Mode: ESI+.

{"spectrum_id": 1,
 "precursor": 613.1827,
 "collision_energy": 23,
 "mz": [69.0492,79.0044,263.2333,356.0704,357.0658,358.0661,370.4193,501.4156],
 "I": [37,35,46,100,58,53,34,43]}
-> Unassigned. tR 22.2 min.

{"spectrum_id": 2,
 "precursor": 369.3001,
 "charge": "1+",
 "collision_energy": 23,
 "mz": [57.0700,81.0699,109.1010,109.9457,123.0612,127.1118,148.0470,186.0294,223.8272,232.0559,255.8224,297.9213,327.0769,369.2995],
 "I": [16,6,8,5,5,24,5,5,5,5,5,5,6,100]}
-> The ion is C22H41O4+. tR 22.2 min.
Chance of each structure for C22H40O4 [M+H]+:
(4-octanoyloxycyclohexyl) octanoate, CCCCCCCC(=O)OC1CCC(OC(=O)CCCCCCC)CC1 (35%)
(1-octanoyloxycyclohexyl) octanoate, CCCCCCCC(=O)OC1(OC(=O)CCCCCCC)CCCCC1 (8%)
[2-(6-methylheptanoyloxy)cyclohexyl] 6-methylheptanoate, CC(C)CCCCC(=O)OC1CCCCC1OC(=O)CCCCC(C)C (4%)
[(1R,2R)-2-octanoyloxycyclohexyl] octanoate, CCCCCCCC(=O)OC1CCCCC1OC(=O)CCCCCCC (4%)
[4-(6-methylheptanoyloxy)cyclohexyl] 6-methylheptanoate, CC(C)CCCCC(=O)OC1CCC(OC(=O)CCCCC(C)C)CC1 (4%)
none of these (45%)
Peak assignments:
57.0700 C4H9+
81.0699 C6H9+
109.1010 C8H13+
127.1118 C8H15O+
369.2995 C22H41O4+ precursor

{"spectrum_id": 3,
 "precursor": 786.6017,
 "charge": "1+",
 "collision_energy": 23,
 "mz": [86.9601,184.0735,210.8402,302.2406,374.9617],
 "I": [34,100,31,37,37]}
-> Lipid: PC 36:2 (C44H84NO8P, [M+H]+). tR 22.3 min.
Peak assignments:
184.0735 C5H15NO4P+

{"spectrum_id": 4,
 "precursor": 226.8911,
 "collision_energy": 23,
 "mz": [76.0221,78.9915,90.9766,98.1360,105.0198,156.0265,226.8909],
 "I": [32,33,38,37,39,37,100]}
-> No confident match or formula. tR 22.4 min.

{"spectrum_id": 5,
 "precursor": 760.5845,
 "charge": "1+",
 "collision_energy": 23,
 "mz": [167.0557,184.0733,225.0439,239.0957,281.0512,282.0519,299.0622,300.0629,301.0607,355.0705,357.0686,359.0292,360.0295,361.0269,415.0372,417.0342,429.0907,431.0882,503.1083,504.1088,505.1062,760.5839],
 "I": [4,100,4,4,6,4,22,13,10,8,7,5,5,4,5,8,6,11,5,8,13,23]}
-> Likely formula C42H82NO8P ([M+H]+, ion C42H83NO8P+). Class: Glycerophospholipids. tR 22.5 min.
Peak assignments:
184.0733 C5H15NO4P+
760.5839 C42H83NO8P+ precursor

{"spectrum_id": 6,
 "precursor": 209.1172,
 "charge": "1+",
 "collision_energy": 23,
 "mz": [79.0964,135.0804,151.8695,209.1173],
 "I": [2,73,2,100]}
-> The ion is C12H17O3+. tR 22.5 min.
Peak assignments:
135.0804 C9H11O+ loss of C3H6O2
209.1173 C12H17O3+ precursor

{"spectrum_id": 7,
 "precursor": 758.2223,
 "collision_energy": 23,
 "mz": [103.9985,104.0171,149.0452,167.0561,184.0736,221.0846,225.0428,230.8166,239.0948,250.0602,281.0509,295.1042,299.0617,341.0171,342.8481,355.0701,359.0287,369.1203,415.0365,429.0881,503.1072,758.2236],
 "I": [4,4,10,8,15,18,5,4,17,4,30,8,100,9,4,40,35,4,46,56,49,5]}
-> Unknown. tR 22.7 min.

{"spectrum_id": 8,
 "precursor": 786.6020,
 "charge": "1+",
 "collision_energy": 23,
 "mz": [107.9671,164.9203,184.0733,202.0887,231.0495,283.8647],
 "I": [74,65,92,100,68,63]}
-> Lipid: PC 36:2 (C44H84NO8P, [M+H]+). tR 22.7 min.
Peak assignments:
184.0733 C5H15NO4P+

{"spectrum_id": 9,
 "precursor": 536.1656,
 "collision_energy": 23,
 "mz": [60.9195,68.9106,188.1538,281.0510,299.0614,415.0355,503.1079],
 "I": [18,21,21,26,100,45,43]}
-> Unknown. tR 22.7 min.

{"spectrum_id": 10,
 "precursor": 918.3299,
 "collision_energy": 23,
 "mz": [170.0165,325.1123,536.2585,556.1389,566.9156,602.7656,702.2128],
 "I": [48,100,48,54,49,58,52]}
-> Not annotated. tR 22.7 min.

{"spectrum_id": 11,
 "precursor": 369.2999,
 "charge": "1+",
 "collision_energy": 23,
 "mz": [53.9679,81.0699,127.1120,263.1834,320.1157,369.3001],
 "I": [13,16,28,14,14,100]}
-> The ion is C22H41O4+. tR 22.7 min.
Chance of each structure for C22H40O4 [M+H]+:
[2-(2-ethylhexanoyloxy)cyclohexyl] 2-ethylhexanoate, CCCCC(CC)C(=O)OC1CCCCC1OC(=O)C(CC)CCCC (28%)
[3-(2-ethylhexanoyloxy)cyclohexyl] 2-ethylhexanoate, CCCCC(CC)C(=O)OC1CCCC(OC(=O)C(CC)CCCC)C1 (10%)
[4-(2-ethylhexanoyloxy)cyclohexyl] 2-ethylhexanoate, CCCCC(CC)C(=O)OC1CCC(OC(=O)C(CC)CCCC)CC1 (7%)
[(1R,2R)-2-octanoyloxycyclohexyl] octanoate, CCCCCCCC(=O)OC1CCCCC1OC(=O)CCCCCCC (6%)
[4-(2-methylheptanoyloxy)cyclohexyl] 2-methylheptanoate, CCCCCC(C)C(=O)OC1CCC(OC(=O)C(C)CCCCC)CC1 (5%)
none of these (44%)
Peak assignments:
81.0699 C6H9+
127.1120 C8H15O+
369.3001 C22H41O4+ precursor

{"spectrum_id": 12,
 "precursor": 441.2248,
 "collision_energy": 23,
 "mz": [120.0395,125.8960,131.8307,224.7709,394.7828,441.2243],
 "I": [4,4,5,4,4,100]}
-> Unassigned. tR 22.7 min.

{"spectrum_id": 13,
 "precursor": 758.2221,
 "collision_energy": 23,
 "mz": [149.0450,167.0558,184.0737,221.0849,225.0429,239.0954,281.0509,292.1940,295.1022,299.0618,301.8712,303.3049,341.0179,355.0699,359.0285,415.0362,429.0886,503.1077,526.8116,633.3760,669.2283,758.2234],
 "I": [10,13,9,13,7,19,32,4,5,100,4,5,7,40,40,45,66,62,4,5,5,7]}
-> Not annotated. tR 22.8 min.

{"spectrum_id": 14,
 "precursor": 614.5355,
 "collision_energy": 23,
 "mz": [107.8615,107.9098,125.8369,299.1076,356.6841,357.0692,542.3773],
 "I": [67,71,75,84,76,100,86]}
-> Unknown. tR 22.9 min.

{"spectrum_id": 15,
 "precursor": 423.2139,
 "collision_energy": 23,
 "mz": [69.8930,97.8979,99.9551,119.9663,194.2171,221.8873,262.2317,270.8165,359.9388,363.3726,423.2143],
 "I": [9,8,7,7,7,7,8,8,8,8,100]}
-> Not annotated. tR 23.1 min.

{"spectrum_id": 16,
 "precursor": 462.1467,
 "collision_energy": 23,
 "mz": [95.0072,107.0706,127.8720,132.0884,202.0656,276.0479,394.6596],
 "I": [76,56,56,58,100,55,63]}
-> No confident match or formula. tR 23.1 min.

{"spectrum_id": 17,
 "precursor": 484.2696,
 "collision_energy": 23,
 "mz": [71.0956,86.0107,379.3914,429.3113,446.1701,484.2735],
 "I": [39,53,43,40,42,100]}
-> No annotation. tR 23.1 min.

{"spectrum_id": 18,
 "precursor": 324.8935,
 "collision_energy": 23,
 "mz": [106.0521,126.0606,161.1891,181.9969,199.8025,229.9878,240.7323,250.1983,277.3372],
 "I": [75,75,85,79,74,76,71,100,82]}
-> No annotation. tR 23.2 min.

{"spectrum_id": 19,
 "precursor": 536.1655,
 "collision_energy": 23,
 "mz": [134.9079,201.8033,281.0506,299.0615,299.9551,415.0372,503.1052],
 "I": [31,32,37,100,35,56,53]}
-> Unassigned. tR 23.2 min.

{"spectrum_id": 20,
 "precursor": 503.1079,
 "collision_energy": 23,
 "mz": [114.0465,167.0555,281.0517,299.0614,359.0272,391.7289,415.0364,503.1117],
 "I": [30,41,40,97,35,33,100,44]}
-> No confident match or formula. tR 23.2 min.

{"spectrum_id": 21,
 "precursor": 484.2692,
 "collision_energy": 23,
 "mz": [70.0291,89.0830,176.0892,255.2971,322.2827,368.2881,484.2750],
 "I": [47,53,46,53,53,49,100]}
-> No annotation. tR 23.3 min.

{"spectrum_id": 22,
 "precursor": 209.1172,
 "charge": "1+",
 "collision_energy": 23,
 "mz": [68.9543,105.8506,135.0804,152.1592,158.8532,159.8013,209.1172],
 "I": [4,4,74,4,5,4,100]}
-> The ion is C12H17O3+. tR 23.4 min.
Peak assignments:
135.0804 C9H11O+ loss of C3H6O2
209.1172 C12H17O3+ precursor

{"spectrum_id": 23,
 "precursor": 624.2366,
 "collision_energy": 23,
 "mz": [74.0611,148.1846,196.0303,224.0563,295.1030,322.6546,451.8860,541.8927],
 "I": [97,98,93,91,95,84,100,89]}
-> Unknown. tR 23.6 min.

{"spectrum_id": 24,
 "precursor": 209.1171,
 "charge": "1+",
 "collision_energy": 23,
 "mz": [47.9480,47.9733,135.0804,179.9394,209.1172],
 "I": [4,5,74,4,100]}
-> The ion is C12H17O3+. tR 23.9 min.
Peak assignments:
135.0804 C9H11O+ loss of C3H6O2
209.1172 C12H17O3+ precursor

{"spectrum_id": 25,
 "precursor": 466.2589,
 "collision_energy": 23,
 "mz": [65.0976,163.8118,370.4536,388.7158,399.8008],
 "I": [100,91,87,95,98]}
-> Unknown. tR 23.9 min.

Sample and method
Sample origin: Homo sapiens
Acquired on: Thermo Orbitrap Exploris 240
Preparation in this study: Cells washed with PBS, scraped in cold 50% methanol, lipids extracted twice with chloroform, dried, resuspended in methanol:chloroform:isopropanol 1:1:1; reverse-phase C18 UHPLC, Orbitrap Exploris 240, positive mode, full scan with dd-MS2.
Treatment: mock infection
Time: 72 hours post infection
Strain: HFF-hTERT fibroblasts
Material: cultured fibroblast cells
Sample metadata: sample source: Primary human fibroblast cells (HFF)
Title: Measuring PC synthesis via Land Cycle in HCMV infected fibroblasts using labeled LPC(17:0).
